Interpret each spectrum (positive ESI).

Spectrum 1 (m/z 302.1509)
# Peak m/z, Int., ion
84.043, 4, 
84.079, 5, 
86.097, 33, C5H12N+
110.073, 4, 
116.072, 45, C5H10NO2+
117.076, 5, 
119.046, 3, C3H7N2O3+
125.072, 4, C6H9N2O+
130.065, 5, C9H8N+
146.061, 4, C9H8NO+
157.134, 21, 
159.095, 4, 
185.131, 16, 
188.071, 17, C11H10NO2+
197.125, 7, 
205.100, 22, 
226.114, 4, 
229.146, 4, 
230.048, 4, 
243.132, 3, 
290.110, 4, 
302.149, 100, C16H20N3O3+ precursor
Which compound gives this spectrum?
Likely formula C16H19N3O3 ([M+H]+, ion C16H20N3O3+). Likely class: Carboxylic acids and derivatives. Estimated probability 0.93. Elutes at 2.0 min.
Chance of each structure for C16H19N3O3 [M+H]+: prolyltryptophan, O=C(O)C(Cc1c[nH]c2ccccc12)NC(=O)C1CCCN1 47% | trp-pro, NC(Cc1c[nH]c2ccccc12)C(=O)N1CCCC1C(=O)O 6% | not listed 47%

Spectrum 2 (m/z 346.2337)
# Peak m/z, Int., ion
84.044, 5, C4H6NO+
84.080, 7, C5H10N+
86.096, 81, C5H12N+
102.054, 6, C4H8NO2+
116.071, 12, C5H10NO2+
120.067, 16, 
129.104, 5, 
136.075, 7, C8H10NO+
171.152, 11, 
197.130, 7, C10H17N2O2+
199.181, 100, C11H23N2O+
200.184, 12, 
205.100, 11, 
215.138, 8, C10H19N2O3+
227.176, 62, C12H23N2O2+
228.180, 6, 
233.154, 12, C15H21O2+
328.225, 10, C16H30N3O4+ (loss of H2O)
What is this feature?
Likely formula C16H31N3O5 ([M+H]+, ion C16H32N3O5+). Likely class: Polypeptides. Estimated probability 0.94. Elutes at 1.9 min.

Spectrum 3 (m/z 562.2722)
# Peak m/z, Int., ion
86.096, 64, C5H12N+
128.111, 12, 
129.104, 11, 
134.045, 9, C4H8NO4+
142.121, 20, 
173.128, 39, C8H17N2O2+
187.109, 14, C8H15N2O3+
187.144, 39, C9H19N2O2+
197.129, 43, C10H17N2O2+
201.123, 16, C9H17N2O3+
215.106, 31, C14H15O2+
215.138, 51, 
249.073, 35, C8H13N2O7+
296.196, 79, C15H26N3O3+
297.201, 18, 
314.209, 10, 
316.151, 13, C13H22N3O6+
348.140, 81, C13H22N3O8+
349.149, 15, C15H25O9+
429.236, 34, C19H33N4O7+
449.186, 23, C17H29N4O10+
562.270, 100, C23H40N5O11+ precursor
Which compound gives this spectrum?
Likely formula C23H39N5O11 ([M+H]+, ion C23H40N5O11+). Estimated probability 0.99. Elutes at 2.1 min.

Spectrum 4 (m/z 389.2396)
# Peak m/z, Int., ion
84.081, 23, C5H10N+
86.096, 74, C5H12N+
120.065, 41, C4H10NO3+
129.103, 37, C6H13N2O+
139.085, 12, 
143.118, 12, C7H15N2O+
157.099, 51, 
171.114, 91, C8H15N2O2+
172.117, 14, 
173.126, 11, 
201.125, 25, C12H15N3+•
217.120, 13, 
219.137, 88, C14H19O2+
220.137, 12, 
225.161, 23, C12H21N2O2+
229.158, 50, 
242.183, 20, 
258.145, 22, C11H20N3O4+
270.183, 100, 
276.151, 35, 
371.232, 27, 
389.241, 51, C17H33N4O6+ precursor
What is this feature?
Likely formula C17H32N4O6 ([M+H]+, ion C17H33N4O6+). Estimated probability 0.98. Elutes at 1.8 min.

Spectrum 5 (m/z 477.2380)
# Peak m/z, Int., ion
150.057, 12, 
151.064, 11, 
157.098, 6, C7H13N2O2+
168.067, 11, 
214.054, 17, C9H12NO3S+
229.157, 100, C14H19N3+•
230.159, 15, 
249.093, 33, 
477.238, 5, C20H37N4O7S+ precursor
What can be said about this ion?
Likely formula C20H36N4O7S ([M+H]+, ion C20H37N4O7S+). Likely class: Polypeptides. Estimated probability 0.91. Elutes at 1.9 min.
Chance of each structure for C20H36N4O7S [M+H]+: CCC(C)C(NC(=O)C1CCCN1C(=O)C(CCS(C)=O)NC(=O)C(N)C(C)O)C(=O)O (in silico) 8% | CC(C)CC(NC(=O)C1CCCN1C(=O)C(CCS(C)=O)NC(=O)C(N)C(C)O)C(=O)O (in silico) 3% | not listed 89%

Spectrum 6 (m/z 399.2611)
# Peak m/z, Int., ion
86.096, 5, C5H12N+
143.119, 7, C7H15N2O+
171.113, 6, C8H15N2O2+
183.150, 8, C10H19N2O+
215.140, 5, C10H19N2O3+
229.156, 100, C11H21N2O3+
230.158, 9, 
266.115, 15, C14H18O5+•
351.204, 14, 
Identity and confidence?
Likely formula C19H34N4O5 ([M+H]+, ion C19H35N4O5+). Estimated probability 1.00. Elutes at 2.4 min.
Chance of each structure for C19H34N4O5 [M+H]+: CCC(C)C(NC(=O)C1CCCN1C(=O)C(NC(=O)C(C)N)C(C)C)C(=O)O 10% | not listed 90%

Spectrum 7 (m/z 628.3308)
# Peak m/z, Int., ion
127.087, 8, C6H11N2O+
141.102, 4, C7H13N2O+
155.082, 14, C7H11N2O2+
186.124, 11, C8H16N3O2+
187.073, 4, 
243.135, 5, 
284.125, 14, 
415.220, 100, C18H31N4O7+
416.224, 22, 
628.331, 10, C27H46N7O10+ precursor
Annotation?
Likely formula C27H45N7O10 ([M+H]+, ion C27H46N7O10+). Estimated probability 0.99. Elutes at 2.4 min.
Chance of each structure for C27H45N7O10 [M+H]+: CCC(C)C(NC(=O)C(CCC(=O)O)NC(=O)CNC(=O)C1CCCN1C(=O)C(NC(=O)C(N)CC(N)=O)C(C)C)C(=O)O (in silico) 8% | CC(C)CC(NC(=O)C(CCC(=O)O)NC(=O)CNC(=O)C1CCCN1C(=O)C(NC(=O)C(N)CC(N)=O)C(C)C)C(=O)O (in silico) 3% | not listed 89%

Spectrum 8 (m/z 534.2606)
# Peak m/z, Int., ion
84.080, 8, C5H10N+
86.097, 25, C5H12N+
102.054, 8, C4H8NO2+
110.072, 14, C5H8N3+
120.049, 35, C4H10NOS+
136.075, 9, C8H10NO+
141.065, 13, C6H9N2O2+
147.079, 10, C8H9N3+•
148.043, 19, C5H10NO2S+
167.083, 9, 
203.109, 9, 
217.121, 9, 
224.102, 11, C10H14N3O3+
229.156, 100, C11H21N2O3+
255.131, 9, 
288.101, 44, 
306.111, 73, C11H20N3O5S+
376.192, 31, 
470.262, 11, 
516.253, 10, 
532.249, 10, 
534.260, 30, C22H40N5O8S+ precursor
Which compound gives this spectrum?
Likely formula C22H39N5O8S ([M+H]+, ion C22H40N5O8S+). Estimated probability 0.95. Elutes at 2.1 min.

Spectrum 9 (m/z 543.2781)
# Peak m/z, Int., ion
86.096, 21, C5H12N+
115.087, 5, C5H11N2O+
143.119, 4, C7H15N2O+
148.060, 5, C5H10NO4+
159.077, 6, C6H11N2O3+
187.073, 9, C8H7N6+
226.120, 19, C10H16N3O3+
241.084, 4, C11H9N6O+
247.130, 16, 
258.108, 8, C10H16N3O5+
259.095, 5, 
300.156, 27, C13H22N3O5+
360.213, 4, C16H30N3O6+
371.230, 4, 
373.173, 100, C15H25N4O7+
374.175, 17, 
399.225, 11, C18H31N4O6+
543.279, 6, C23H39N6O9+ precursor
Annotation?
Likely formula C23H38N6O9 ([M+H]+, ion C23H39N6O9+). Estimated probability 0.97. Elutes at 2.1 min.

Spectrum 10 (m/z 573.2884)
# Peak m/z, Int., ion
86.097, 15, C5H12N+
130.048, 6, 
181.099, 8, 
187.109, 14, C8H15N2O3+
197.129, 9, C10H17N2O2+
199.108, 44, C9H15N2O3+
215.140, 11, C10H19N2O3+
217.084, 11, C9H9N6O+
227.103, 45, 
228.134, 8, C10H18N3O3+
234.109, 8, C8H16N3O5+
330.170, 12, C19H24NO4+
340.189, 23, 
341.192, 7, 
347.196, 13, C19H27N2O4+
362.157, 7, 
401.242, 9, 
429.240, 10, C22H31N5O4+•
454.229, 15, C20H32N5O7+
511.289, 7, C23H39N6O7+ (loss of CH2O3)
556.265, 7, C24H38N5O10+ (loss of NH3)
573.288, 100, C24H41N6O10+ precursor
Which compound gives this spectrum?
Likely formula C24H40N6O10 ([M+H]+, ion C24H41N6O10+). Likely class: Polypeptides. Estimated probability 0.96. Elutes at 1.6 min.
Chance of each structure for C24H40N6O10 [M+H]+: CC(C)CC(NC(=O)C(CCC(=O)O)NC(=O)C1CCCN1)C(=O)NC(CC(N)=O)C(=O)NC(C(=O)O)C(C)O (in silico) 11% | not listed 89%

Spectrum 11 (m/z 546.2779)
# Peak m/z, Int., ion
86.096, 52, C5H12N+
115.087, 10, C5H11N2O+
130.048, 8, 
141.067, 13, C6H9N2O2+
148.062, 9, C6H6N5+
159.076, 19, C6H11N2O3+
187.072, 23, C7H11N2O4+
213.160, 9, C11H21N2O2+
226.119, 23, C10H16N3O3+
244.131, 27, 
247.131, 37, C13H17N3O2+•
258.109, 14, C10H16N3O5+
259.095, 8, 
300.158, 65, 
301.159, 9, 
356.145, 9, C15H22N3O7+
360.211, 10, C11H30N5O8+
371.229, 9, 
373.173, 100, C15H25N4O7+
374.176, 23, 
399.226, 30, 
546.273, 9, C23H40N5O10+ precursor
Which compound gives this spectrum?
Likely formula C23H39N5O10 ([M+H]+, ion C23H40N5O10+). Estimated probability 0.95. Elutes at 2.1 min.

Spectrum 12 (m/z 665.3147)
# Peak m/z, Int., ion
86.096, 12, C5H12N+
110.071, 6, C5H8N3+
129.101, 5, C6H13N2O+
136.076, 21, C8H10NO+
201.123, 19, C9H17N2O3+
203.103, 100, 
204.107, 7, 
229.119, 52, 
230.123, 6, 
231.096, 6, 
235.120, 5, C11H15N4O2+
244.130, 6, C10H18N3O4+
300.156, 26, C13H22N3O5+
366.168, 8, 
435.225, 23, 
436.228, 6, 
463.218, 26, 
464.223, 8, 
605.291, 6, C28H41N6O9+ (loss of C2H4O2)
662.822, 51, 
663.324, 35, 
665.314, 20, C30H45N6O11+ precursor
Which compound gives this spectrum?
Likely formula C30H44N6O11 ([M+H]+, ion C30H45N6O11+). Likely class: Polypeptides. Estimated probability 0.94. Elutes at 2.3 min.

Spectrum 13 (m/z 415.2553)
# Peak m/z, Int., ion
86.097, 23, C5H12N+
125.071, 10, C6H9N2O+
130.067, 14, 
143.063, 4, 
159.093, 25, 
169.136, 16, 
183.150, 28, C10H19N2O+
184.143, 7, 
197.129, 43, C10H17N2O2+
211.147, 17, 
219.131, 16, 
244.130, 9, C10H18N3O4+
256.145, 19, C17H20O2+•
257.149, 6, 
284.142, 29, 
298.179, 6, 
303.102, 13, 
310.210, 13, 
316.188, 100, C14H26N3O5+ (loss of C5H9NO)
317.191, 7, 
320.124, 26, 
415.256, 69, C19H35N4O6+ precursor
What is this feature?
Likely formula C19H34N4O6 ([M+H]+, ion C19H35N4O6+). Likely class: Polypeptides. Estimated probability 0.97. Elutes at 1.7 min.

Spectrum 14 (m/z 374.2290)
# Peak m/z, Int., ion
86.097, 75, C5H12N+
87.100, 9, 
91.058, 5, 
116.072, 39, C5H10NO2+
136.076, 93, C8H10NO+
148.062, 6, 
173.094, 5, 
199.181, 100, C11H23N2O+
200.188, 8, 
227.176, 45, C12H23N2O2+
228.182, 5, 
235.144, 39, 
261.145, 30, C11H21N2O5+
263.141, 12, C14H19N2O3+
355.107, 4, 
374.225, 9, C17H32N3O6+ precursor
Which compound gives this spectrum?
Likely formula C17H31N3O6 ([M+H]+, ion C17H32N3O6+). Estimated probability 0.98. Elutes at 1.7 min.
Chance of each structure for C17H31N3O6 [M+H]+: Leu-Leu-Glu, CC(C)CC(N)C(=O)NC(CC(C)C)C(=O)NC(CCC(=O)O)C(=O)O 9% | Leu-Ile-Glu, CCC(C)C(NC(=O)C(N)CC(C)C)C(=O)NC(CCC(=O)O)C(=O)O 6% | Ile-Leu-Glu, CCC(C)C(N)C(=O)NC(CC(C)C)C(=O)NC(CCC(=O)O)C(=O)O 5% | Ile-Ile-Glu, CCC(C)C(N)C(=O)NC(C(=O)NC(CCC(=O)O)C(=O)O)C(C)CC 4% | not listed 76%

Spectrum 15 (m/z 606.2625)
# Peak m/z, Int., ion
102.055, 11, C4H8NO2+
132.102, 11, C6H14NO2+
140.071, 14, C7H10NO2+
181.062, 11, C8H9N2O3+
185.092, 10, C8H13N2O3+
203.103, 58, C8H15N2O4+
217.082, 28, C8H13N2O5+
231.098, 60, C9H15N2O5+
243.136, 22, C11H19N2O4+
245.077, 92, C9H13N2O6+
261.145, 15, C11H21N2O5+
346.125, 69, C13H20N3O8+
347.129, 8, 
358.162, 19, C15H24N3O7+
376.173, 62, 
377.174, 12, 
447.173, 18, C17H27N4O10+
457.158, 13, 
475.168, 98, C18H27N4O11+
476.171, 22, 
588.254, 22, C24H38N5O12+ (loss of H2O)
606.264, 100, C24H40N5O13+ precursor
What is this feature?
Likely formula C24H39N5O13 ([M+H]+, ion C24H40N5O13+). Estimated probability 0.97. Elutes at 2.1 min.
Chance of each structure for C24H39N5O13 [M+H]+: CCC(C)C(NC(=O)C(CCC(=O)O)NC(=O)C(CC(=O)O)NC(=O)C(CCC(=O)O)NC(=O)C(N)C(C)O)C(=O)O (in silico) 6% | CC(C)CC(NC(=O)C(CCC(=O)O)NC(=O)C(CC(=O)O)NC(=O)C(CCC(=O)O)NC(=O)C(N)C(C)O)C(=O)O (in silico) 4% | not listed 90%

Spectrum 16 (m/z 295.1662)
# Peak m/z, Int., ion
86.097, 7, C5H12N+
91.054, 9, C7H7+
119.049, 12, C8H7O+
136.076, 100, C8H10NO+
137.079, 11, 
What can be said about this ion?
Putatively H-Tyr-Leu-OH (C15H22N2O4, [M+H]+): CC(C)CC(NC(=O)C(N)Cc1ccc(O)cc1)C(=O)O Could also be H-Tyr-Ile-OH (CCC(C)C(NC(=O)C(N)Cc1ccc(O)cc1)C(=O)O). Elutes at 2.0 min.

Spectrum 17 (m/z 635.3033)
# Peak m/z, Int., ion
84.046, 7, 
118.087, 10, C5H12NO2+
136.076, 100, C8H10NO+
137.077, 8, 
181.097, 43, C9H13N2O2+
202.086, 6, C12H12NO2+
209.093, 10, C10H13N2O3+
215.140, 77, C10H19N2O3+
216.142, 8, 
244.130, 11, C10H18N3O4+
258.079, 6, 
292.130, 30, C14H18N3O4+
293.129, 5, C18H17N2O2+
314.171, 5, C14H24N3O5+
326.172, 20, C15H24N3O5+
341.184, 27, 
344.183, 43, C15H26N3O6+
345.186, 7, 
421.172, 73, C19H25N4O7+
422.177, 17, 
633.318, 6, 
635.304, 43, C29H43N6O10+ precursor
Annotation?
Likely formula C29H42N6O10 ([M+H]+, ion C29H43N6O10+). Likely class: Carboxylic acids and derivatives. Estimated probability 0.97. Elutes at 2.3 min.
Chance of each structure for C29H42N6O10 [M+H]+: CC(C)C(NC(=O)C1CCCN1C(=O)C(CCC(=O)O)NC(=O)C(CCC(N)=O)NC(=O)C(N)Cc1ccc(O)cc1)C(=O)O (in silico) 23% | not listed 77%

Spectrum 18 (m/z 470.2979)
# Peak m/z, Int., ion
86.097, 26, C5H12N+
127.086, 9, C6H11N2O+
130.050, 12, C5H8NO3+
147.077, 26, C5H11N2O3+
155.082, 11, C7H11N2O2+
169.134, 16, C9H17N2O+
183.149, 32, C10H19N2O+
184.154, 4, 
197.129, 7, C10H17N2O2+
211.145, 30, C11H19N2O2+
244.167, 3, 
260.162, 11, 
268.165, 8, C13H22N3O3+
302.172, 27, C13H24N3O5+
324.229, 13, C17H30N3O3+
339.238, 18, C17H31N4O3+
357.214, 37, C16H29N4O5+
358.216, 6, 
359.197, 7, C20H27N2O4+
367.234, 11, C18H31N4O4+
468.285, 5, 
470.298, 100, C22H40N5O6+ precursor
What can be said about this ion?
Likely formula C22H39N5O6 ([M+H]+, ion C22H40N5O6+). Estimated probability 0.96. Elutes at 2.3 min.

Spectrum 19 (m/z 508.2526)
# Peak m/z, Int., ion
83.060, 2, C4H7N2+
86.096, 5, C5H12N+
110.071, 32, C5H8N3+
111.074, 2, 
209.104, 2, C9H13N4O2+
227.115, 20, C9H15N4O3+
228.117, 2, 
391.210, 10, C18H27N6O4+
392.211, 2, 
419.205, 15, C19H27N6O5+ (loss of C3H7NO2)
420.208, 3, 
437.214, 2, C19H29N6O6+ (loss of C3H5NO)
490.242, 3, C22H32N7O6+ (loss of H2O)
508.253, 100, C22H34N7O7+ precursor
What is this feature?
Likely formula C22H33N7O7 ([M+H]+, ion C22H34N7O7+). Estimated probability 0.93. Elutes at 2.1 min.
Chance of each structure for C22H33N7O7 [M+H]+: CCC(C)C(NC(=O)CNC(=O)C1CCC(=O)N1)C(=O)NC(Cc1cnc[nH]1)C(=O)NC(C)C(=O)O (in silico) 21% | not listed 79%

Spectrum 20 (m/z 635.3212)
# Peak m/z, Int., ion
120.080, 12, C8H10N+
125.073, 7, C3H10FN2O2+
129.101, 15, C6H13N2O+
130.084, 6, 
136.076, 9, 
154.076, 6, 
181.097, 19, 
215.140, 12, C10H19N2O3+
217.098, 7, 
244.133, 15, 
244.167, 18, C9H19FN7+
265.153, 6, 
286.177, 21, 
300.166, 7, 
328.168, 18, 
350.136, 12, 
391.242, 8, 
392.163, 7, 
421.175, 10, 
560.268, 6, 
617.314, 6, C31H38FN10O3+ (loss of H2O)
635.320, 100, C31H40FN10O4+ precursor
What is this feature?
Ion C31H40FN10O4+; neutral C31H39FN10O4, RDBE 17; structure open. Elutes at 2.0 min.

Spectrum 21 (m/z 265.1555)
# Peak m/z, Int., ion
86.097, 6, C5H12N+
116.071, 6, C5H10NO2+
120.081, 43, C8H10N+
157.133, 5, C8H17N2O+
166.087, 100, C9H12NO2+ (loss of C5H9NO)
167.089, 13, 
219.154, 6, 
244.165, 4, 
265.155, 52, C14H21N2O3+ precursor
Identity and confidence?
Composition C14H21N2O3+; not identified further. Estimated probability 1.00. Elutes at 2.0 min.

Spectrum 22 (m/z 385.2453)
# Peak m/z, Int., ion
86.096, 8, C5H12N+
127.087, 16, C6H11N2O+
155.082, 15, C7H11N2O2+
215.140, 100, C10H19N2O3+
216.142, 9, 
268.167, 5, C13H22N3O3+
272.162, 32, C12H22N3O4+
385.246, 14, C18H33N4O5+ precursor
Which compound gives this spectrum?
Composition C18H33N4O5+; not identified further. Possibly formed in the source. Estimated probability 1.00. Elutes at 2.4 min.

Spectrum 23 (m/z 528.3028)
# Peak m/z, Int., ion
84.044, 8, C4H6NO+
86.096, 9, C5H12N+
171.110, 8, 
181.100, 6, 
183.120, 7, 
183.149, 53, C10H19N2O+
199.109, 13, C9H15N2O3+
201.124, 12, C9H17N2O3+
211.146, 20, C11H19N2O2+
217.117, 74, 
218.123, 12, 
244.132, 7, 
300.158, 7, 
312.193, 73, C15H26N3O4+
313.195, 24, 
318.167, 64, C13H24N3O6+
319.169, 9, 
341.220, 12, C16H29N4O4+
360.688, 11, 
510.293, 7, C24H40N5O7+ (loss of H2O)
525.339, 7, 
528.300, 100, C24H42N5O8+ precursor
Annotation?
Likely formula C24H41N5O8 ([M+H]+, ion C24H42N5O8+). Estimated probability 0.96. Elutes at 1.9 min.
Chance of each structure for C24H41N5O8 [M+H]+: CCC(C)C(NC(=O)C1CCCN1)C(=O)NC(C(=O)N1CCCC1C(=O)NC(C(=O)O)C(C)O)C(C)O (in silico) 8% | CC(C)CC(NC(=O)C1CCCN1)C(=O)NC(C(=O)N1CCCC1C(=O)NC(C(=O)O)C(C)O)C(C)O (in silico) 5% | not listed 87%

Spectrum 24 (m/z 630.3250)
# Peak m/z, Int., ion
120.081, 5, C8H10N+
129.103, 11, C6H13N2O+
130.050, 4, C5H8NO3+
147.076, 10, C5H11N2O3+
215.140, 4, C10H19N2O3+
217.119, 2, 
227.104, 3, C11H11N6+
240.135, 4, C11H18N3O3+
244.130, 53, 
245.132, 7, 
369.192, 3, 
385.246, 6, C18H33N4O5+
387.203, 3, 
391.199, 8, C19H27N4O5+
627.372, 5, 
630.325, 100, C30H44N7O8+ precursor
Identity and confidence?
Likely formula C30H43N7O8 ([M+H]+, ion C30H44N7O8+). Estimated probability 0.94. Elutes at 2.4 min.
Chance of each structure for C30H43N7O8 [M+H]+: NCCCCC(NC(=O)C1CCC(=O)N1)C(=O)NC(Cc1ccccc1)C(=O)N1CCCC1C(=O)NC(CCC(N)=O)C(=O)O (in silico) 20% | not listed 80%

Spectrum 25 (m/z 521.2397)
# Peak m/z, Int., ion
107.049, 5, C7H7O+
136.076, 17, C8H10NO+
154.076, 4, 
155.082, 7, C7H11N2O2+
261.124, 100, C14H17N2O3+
262.129, 13, 
Identity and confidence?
Composition C28H33N4O6+; not identified further. Likely class: Carboxylic acids and derivatives. Estimated probability 1.00. Elutes at 1.6 min.

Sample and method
Sample origin: Escherichia coli
Mass spectrometer: maXis 4G
Preparation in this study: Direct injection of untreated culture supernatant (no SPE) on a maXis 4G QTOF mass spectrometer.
Material: culture supernatant
Method: direct injection, maXis 4G
Setting: American Gut bloom isolates
Extract: untreated, no SPE
Data set: AMG Bloom Attack untreated supernatant
MassIVE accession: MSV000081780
